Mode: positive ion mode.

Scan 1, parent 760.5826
strong (>30%): 184.0741 [C5H15NO4P+]
medium (5-30%): 185.0764 757.5598 758.5656 760.5854 [C42H83NO8P+ precursor]
weak (<5%): 186.0734 756.5539 757.4777 757.6317
Annotation: Lipid: PC 34:1 (C42H82NO8P, [M+H]+). RT 9.9 min.

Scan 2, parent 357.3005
strong (>30%): 247.2429 [C18H31+ loss of C3H10O4] 265.2535 [C18H33O+ loss of C3H8O3] 339.2897 [C21H39O3+ loss of H2O]
medium (5-30%): 81.0694 [C6H9+] 83.0856 [C6H11+] 95.0853 [C7H11+] 97.1003 [C7H13+] 109.1016 [C8H13+] 121.1017 [C9H13+] 123.1168 [C9H15+] 135.1171 [C10H15+] 149.1326 [C11H17+] 151.1489 [C11H19+] 248.2466 266.2569 283.2623 [C18H35O2+ loss of C3H6O2] 340.2936 357.3004 [C21H41O4+ precursor]
weak (<5%): 107.0850 [C8H11+] 111.1173 [C8H15+] 137.1320 [C10H17+] 165.1643 [C12H21+ loss of C9H20O4]
Annotation: C21H40O4, seen as [M+H]+: MG 18:1. The chain is known only by its carbons and double bonds. (monoacylglycerol). RT 9.5 min.

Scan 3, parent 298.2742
strong (>30%): 239.2377 [C16H31O+ loss of C2H5NO] 257.2482 [C16H33O2+ loss of C2H3N] 275.2591
medium (5-30%): 85.1005 [C6H13+] 89.0582 95.0842 103.0781 109.1007 [C8H13+ loss of C10H23NO2] 240.2432 258.2522 276.2626
weak (<5%): 81.0714 83.0852 87.0424 97.0973 123.1173 259.2518
Annotation: Composition C18H36NO2+; not identified further. RT 10.0 min.

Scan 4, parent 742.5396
strong (>30%): 184.0731 [C5H15NO4P+] 601.5174 [C39H69O4+ loss of C2H8NO4P] 602.5231 742.5388
medium (5-30%): 102.0071 146.9870 153.1266 [C10H17O+] 182.0258 183.0234 185.0760 204.0831 247.0742 [C10H16O5P+] 306.2823 312.9517 444.2846 473.0929 486.1813 492.8540 602.4542 [C33H65NO6P+ loss of C8H12O2] 603.5344 [C39H71O4+ loss of C2H6NO4P] 739.5328 740.5316
Annotation: Composition C41H77NO8P+; not identified further. Class: Glycerophospholipids. RT 9.9 min.

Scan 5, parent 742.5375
strong (>30%): 184.0739 [C5H15NO4P+] 601.5206 [C39H69O4+ loss of C2H8NO4P]
medium (5-30%): 602.5211 603.5381 742.5393 [C41H77NO8P+ precursor]
weak (<5%): 121.1009 [C9H13+] 124.9997 219.0003 310.3004 598.2799 601.3780 605.5450
Annotation: Composition C41H77NO8P+; not identified further. Class: Glycerophospholipids. RT 10.7 min.

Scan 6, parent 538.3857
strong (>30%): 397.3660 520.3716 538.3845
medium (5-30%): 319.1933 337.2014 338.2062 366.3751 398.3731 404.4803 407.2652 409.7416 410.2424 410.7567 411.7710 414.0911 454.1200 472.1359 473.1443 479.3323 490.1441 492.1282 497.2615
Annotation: Level 3: LPE 22:0 | C27H56NO7P | [M+H]+. RT 10.0 min.

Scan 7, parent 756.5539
strong (>30%): 184.0737 [C5H15NO4P+] 756.5537 [C42H79NO8P+ precursor]
medium (5-30%): 185.0774
weak (<5%): 86.0945 124.9991 613.5389 754.5682
Annotation: PC 34:3, C42H78NO8P, [M+H]+; phosphatidylcholine by its class-specific fragments. RT 10.4 min.

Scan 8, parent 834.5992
strong (>30%): 184.0742 [C5H15NO4P+]
medium (5-30%): 651.5303 [C36H76O7P+ loss of C12H9NO] 670.6353 832.5854 834.6041 [C48H85NO8P+ precursor]
weak (<5%): 185.0761 282.2821 652.6270 671.6528
Annotation: Fragments are those of a phosphatidylcholine. Mass fits PC 40:6, C48H84NO8P, as [M+H]+. Sum composition; the individual chains are not resolved. RT 10.3 min.

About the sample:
Sample origin: Mus musculus
Mass spectrometer: Bruker impact HD (Q-TOF)
Preparation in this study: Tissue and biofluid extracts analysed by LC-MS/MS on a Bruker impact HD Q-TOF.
Sample metadata: treatment: poly(I:C) (maternal immune stimulation); time: embryonic day 17.5; material: maternal small intestine
Data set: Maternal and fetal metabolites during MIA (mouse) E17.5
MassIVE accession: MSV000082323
